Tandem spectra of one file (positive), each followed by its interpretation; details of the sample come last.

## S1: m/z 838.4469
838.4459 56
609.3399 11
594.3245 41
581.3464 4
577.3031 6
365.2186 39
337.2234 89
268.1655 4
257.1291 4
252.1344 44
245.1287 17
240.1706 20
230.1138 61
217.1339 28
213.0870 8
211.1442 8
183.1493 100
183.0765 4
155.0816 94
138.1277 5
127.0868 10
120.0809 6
Likely formula C41H59N9O10 ([M+H]+, ion C41H60N9O10+). (p = 0.95). It comes off at 162 s.
Chance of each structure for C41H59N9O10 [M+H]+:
  0.45 CCC(C)C(NC(=O)C1CCCN1C(=O)CNC(=O)C1CCCN1C(=O)C(Cc1ccccc1)NC(=O)C1CCCN1)C(=O)N1CCCC1C(=O)NC(CC(N)=O)C(=O)O
  0.04 CC(C)CC(NC(=O)C1CCCN1C(=O)CNC(=O)C1CCCN1C(=O)C(Cc1ccccc1)NC(=O)C1CCCN1)C(=O)N1CCCC1C(=O)NC(CC(N)=O)C(=O)O (in silico)
  0.51 something else
Assigned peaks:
  120.0809 C8H10N+
  127.0868 C6H11N2O+
  138.1277 C9H16N+
  155.0816 C7H11N2O2+
  183.0765 C8H11N2O3+
  183.1493 C10H19N2O+
  211.1442 C11H19N2O2+
  213.0870 C9H13N2O4+
  217.1339 C13H17N2O+
  230.1138 C9H16N3O4+
  240.1706 C12H22N3O2+
  245.1287 C14H17N2O2+
  252.1344 C12H18N3O3+
  257.1291 C15H17N2O2+
  268.1655 C13H22N3O3+
  594.3245 C27H44N7O8+
  838.4459 C41H60N9O10+ (precursor)

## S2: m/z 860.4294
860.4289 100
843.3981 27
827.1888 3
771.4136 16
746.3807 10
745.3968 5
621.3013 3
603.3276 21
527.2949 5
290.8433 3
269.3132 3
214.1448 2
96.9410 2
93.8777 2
Likely formula C41H59N9O10 ([M+Na]+, ion C41H59N9NaO10+). Likely class: Peptidomimetics. (p = 0.94). It comes off at 162 s.
Chance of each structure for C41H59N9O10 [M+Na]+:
  0.22 CCC(C)C(NC(=O)C1CCCN1C(=O)CNC(=O)C1CCCN1C(=O)C(Cc1ccccc1)NC(=O)C1CCCN1)C(=O)N1CCCC1C(=O)NC(CC(N)=O)C(=O)O
  0.09 CC(C)CC(NC(=O)C1CCCN1C(=O)CNC(=O)C1CCCN1C(=O)C(Cc1ccccc1)NC(=O)C1CCCN1)C(=O)N1CCCC1C(=O)NC(CC(N)=O)C(=O)O (in silico)
  0.69 something else
Assigned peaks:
  214.1448 C11H20NO3+
  843.3981 C41H56N8NaO10+
  860.4289 C41H59N9NaO10+ (precursor)

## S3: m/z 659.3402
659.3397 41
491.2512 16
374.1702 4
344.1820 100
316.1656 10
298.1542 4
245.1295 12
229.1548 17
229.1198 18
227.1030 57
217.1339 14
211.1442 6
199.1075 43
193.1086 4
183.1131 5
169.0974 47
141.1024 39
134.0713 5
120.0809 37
Likely formula C32H46N6O9 ([M+H]+, ion C32H47N6O9+). (p = 0.97). It comes off at 162 s.
Chance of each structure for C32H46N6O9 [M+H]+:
  0.23 CC(N)C(=O)N1CCCC1C(=O)NC(Cc1ccccc1)C(=O)N1CCCC1C(=O)NC(CCC(=O)O)C(=O)NC(C(=O)O)C(C)C (in silico)
  0.77 something else
Assigned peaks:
  120.0809 C8H10N+
  134.0713 C7H8N3+
  141.1024 C7H13N2O+
  169.0974 C8H13N2O2+
  183.1131 C9H15N2O2+
  193.1086 C9H13N4O+
  199.1075 C9H15N2O3+
  211.1442 C11H19N2O2+
  217.1339 C13H17N2O+
  227.1030 C10H15N2O4+
  229.1198 C11H13N6+
  229.1548 C11H21N2O3+
  245.1295 C14H17N2O2+
  298.1542 C17H20N3O2+
  316.1656 C17H22N3O3+
  344.1820 C15H26N3O6+
  491.2512 C24H35N4O7+
  659.3397 C32H47N6O9+ (precursor)

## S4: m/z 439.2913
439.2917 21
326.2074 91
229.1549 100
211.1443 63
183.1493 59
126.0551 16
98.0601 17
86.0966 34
Likely formula C22H38N4O5 ([M+H]+, ion C22H39N4O5+). Likely class: Polypeptides. (p = 0.97). It comes off at 166 s.
Chance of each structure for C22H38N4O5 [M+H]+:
  0.09 CC(C)CC(N)C(=O)N1CCCC1C(=O)N1CCCC1C(=O)NC(CC(C)C)C(=O)O
  0.07 CCC(C)C(N)C(=O)N1CCCC1C(=O)N1CCCC1C(=O)NC(CC(C)C)C(=O)O (in silico)
  0.04 CCC(C)C(NC(=O)C1CCCN1C(=O)C1CCCN1C(=O)C(N)CC(C)C)C(=O)O (in silico)
  0.04 CCC(C)C(N)C(=O)N1CCCC1C(=O)N1CCCC1C(=O)NC(C(=O)O)C(C)CC (in silico)
  0.76 something else
Assigned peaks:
  86.0966 C5H12N+
  98.0601 C5H8NO+
  126.0551 C6H8NO2+
  183.1493 C10H19N2O+
  211.1443 C11H19N2O2+
  229.1549 C11H21N2O3+
  326.2074 C16H28N3O4+
  439.2917 C22H39N4O5+ (precursor)

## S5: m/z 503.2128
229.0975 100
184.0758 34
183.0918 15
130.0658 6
Unknown. It comes off at 169 s.

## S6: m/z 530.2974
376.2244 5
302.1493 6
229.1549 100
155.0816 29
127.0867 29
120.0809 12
Likely formula C27H39N5O6 ([M+H]+, ion C27H40N5O6+). Likely class: Polypeptides. (p = 0.98). It comes off at 171 s.
Chance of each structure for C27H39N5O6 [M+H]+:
  0.49 CCC(C)C(NC(=O)C1CCCN1C(=O)C(Cc1ccccc1)NC(=O)C1CCCN1C(=O)CN)C(=O)O
  0.21 CC(C)CC(NC(=O)C1CCCN1C(=O)C(Cc1ccccc1)NC(=O)C1CCCN1C(=O)CN)C(=O)O
  0.30 something else
Assigned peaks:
  120.0809 C8H10N+
  127.0867 C6H11N2O+
  155.0816 C7H11N2O2+
  229.1549 C11H21N2O3+
  302.1493 C16H20N3O3+
  376.2244 C20H30N3O4+

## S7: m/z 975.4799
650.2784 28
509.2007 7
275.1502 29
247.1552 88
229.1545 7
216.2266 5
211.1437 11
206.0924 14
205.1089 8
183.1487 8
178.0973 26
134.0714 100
Not annotated. It comes off at 172 s.

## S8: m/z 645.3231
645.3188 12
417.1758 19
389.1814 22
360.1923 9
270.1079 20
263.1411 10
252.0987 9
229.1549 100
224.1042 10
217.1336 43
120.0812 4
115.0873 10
No confident match or formula. It comes off at 172 s.

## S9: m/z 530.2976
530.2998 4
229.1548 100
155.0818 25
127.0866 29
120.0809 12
Composition C27H40N5O6+; not identified further. Likely class: Polypeptides. (p = 1.00). It comes off at 177 s.
Assigned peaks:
  120.0809 C8H10N+
  127.0866 C6H11N2O+
  155.0818 C7H11N2O2+
  229.1548 C11H21N2O3+
  530.2998 C27H40N5O6+ (precursor)

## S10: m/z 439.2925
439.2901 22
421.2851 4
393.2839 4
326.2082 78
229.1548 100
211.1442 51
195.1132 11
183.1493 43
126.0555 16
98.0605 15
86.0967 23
Likely formula C22H38N4O5 ([M+H]+, ion C22H39N4O5+). (p = 0.97). It comes off at 179 s.
Chance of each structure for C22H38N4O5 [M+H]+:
  0.09 CC(C)CC(N)C(=O)N1CCCC1C(=O)N1CCCC1C(=O)NC(CC(C)C)C(=O)O
  0.07 CCC(C)C(N)C(=O)N1CCCC1C(=O)N1CCCC1C(=O)NC(CC(C)C)C(=O)O (in silico)
  0.04 CCC(C)C(NC(=O)C1CCCN1C(=O)C1CCCN1C(=O)C(N)CC(C)C)C(=O)O (in silico)
  0.04 CCC(C)C(N)C(=O)N1CCCC1C(=O)N1CCCC1C(=O)NC(C(=O)O)C(C)CC (in silico)
  0.76 something else
Assigned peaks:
  86.0967 C5H12N+
  98.0605 C5H8NO+
  126.0555 C6H8NO2+
  183.1493 C10H19N2O+
  195.1132 C10H15N2O2+
  211.1442 C11H19N2O2+
  229.1548 C11H21N2O3+
  326.2082 C16H28N3O4+
  439.2901 C22H39N4O5+ (precursor)

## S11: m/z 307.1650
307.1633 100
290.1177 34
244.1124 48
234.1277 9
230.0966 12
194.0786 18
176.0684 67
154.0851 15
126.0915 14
Unknown. It comes off at 179 s.

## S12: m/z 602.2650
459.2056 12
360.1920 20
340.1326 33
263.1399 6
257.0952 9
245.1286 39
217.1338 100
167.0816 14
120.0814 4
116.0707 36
Likely formula C29H39N5O7S ([M+H]+, ion C29H40N5O7S+). (p = 1.00). It comes off at 186 s.
Chance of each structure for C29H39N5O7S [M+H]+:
  0.22 CSCCC(NC(=O)C1CCC(=O)N1)C(=O)N1CCCC1C(=O)NC(Cc1ccccc1)C(=O)N1CCCC1C(=O)O (in silico)
  0.78 something else
Assigned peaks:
  116.0707 C5H10NO2+
  120.0814 C8H10N+
  167.0816 C8H11N2O2+
  217.1338 C13H17N2O+
  245.1286 C14H17N2O2+
  263.1399 C14H19N2O3+
  340.1326 C15H22N3O4S+
  459.2056 C23H31N4O4S+

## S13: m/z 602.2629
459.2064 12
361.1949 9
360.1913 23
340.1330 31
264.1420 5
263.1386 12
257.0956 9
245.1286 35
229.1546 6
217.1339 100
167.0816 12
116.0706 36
Likely formula C29H39N5O7S ([M+H]+, ion C29H40N5O7S+). (p = 0.99). It comes off at 189 s.
Chance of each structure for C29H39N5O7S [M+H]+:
  0.22 CSCCC(NC(=O)C1CCC(=O)N1)C(=O)N1CCCC1C(=O)NC(Cc1ccccc1)C(=O)N1CCCC1C(=O)O (in silico)
  0.78 something else
Assigned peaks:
  116.0706 C5H10NO2+
  167.0816 C8H11N2O2+
  217.1339 C13H17N2O+
  229.1546 C11H21N2O3+
  245.1286 C14H17N2O2+
  263.1386 C14H19N2O3+
  340.1330 C15H22N3O4S+
  459.2064 C23H31N4O4S+

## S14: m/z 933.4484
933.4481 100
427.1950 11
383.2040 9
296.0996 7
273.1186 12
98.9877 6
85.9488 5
Unknown. It comes off at 189 s.

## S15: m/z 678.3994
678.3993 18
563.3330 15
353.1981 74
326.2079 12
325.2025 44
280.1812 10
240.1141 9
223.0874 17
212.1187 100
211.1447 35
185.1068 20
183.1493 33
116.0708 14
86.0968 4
Unassigned. It comes off at 197 s.

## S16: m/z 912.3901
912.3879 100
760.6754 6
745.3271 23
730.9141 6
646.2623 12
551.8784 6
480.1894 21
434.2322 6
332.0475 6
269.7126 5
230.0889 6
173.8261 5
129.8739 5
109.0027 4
No confident match or formula. It comes off at 208 s.

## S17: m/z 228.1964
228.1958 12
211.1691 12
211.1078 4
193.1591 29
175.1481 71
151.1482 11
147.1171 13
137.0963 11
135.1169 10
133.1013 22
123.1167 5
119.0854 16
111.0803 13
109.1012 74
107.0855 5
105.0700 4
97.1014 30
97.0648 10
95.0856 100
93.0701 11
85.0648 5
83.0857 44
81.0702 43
Composition C13H26NO2+; not identified further. (p = 1.00). It comes off at 240 s.
Assigned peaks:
  81.0702 C6H9+
  83.0857 C6H11+
  85.0648 C5H9O+
  93.0701 C7H9+
  95.0856 C7H11+
  97.0648 C6H9O+
  97.1014 C7H13+
  105.0700 C8H9+
  107.0855 C8H11+
  109.1012 C8H13+
  111.0803 C7H11O+
  119.0854 C9H11+
  123.1167 C9H15+
  133.1013 C10H13+
  135.1169 C10H15+
  147.1171 C11H15+
  151.1482 C11H19+
  175.1481 C13H19+
  193.1591 C13H21O+
  211.1691 C13H23O2+
  228.1958 C13H26NO2+ (precursor)

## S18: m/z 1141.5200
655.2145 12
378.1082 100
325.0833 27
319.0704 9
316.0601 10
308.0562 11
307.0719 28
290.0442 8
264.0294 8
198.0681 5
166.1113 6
No confident match or formula. It comes off at 249 s.

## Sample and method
Species: Bacillus
Acquired on: Q Exactive
Strain: 6639
Medium: M solid medium
Setting: 30 C incubation
Title: Bacillus 6639
Accession: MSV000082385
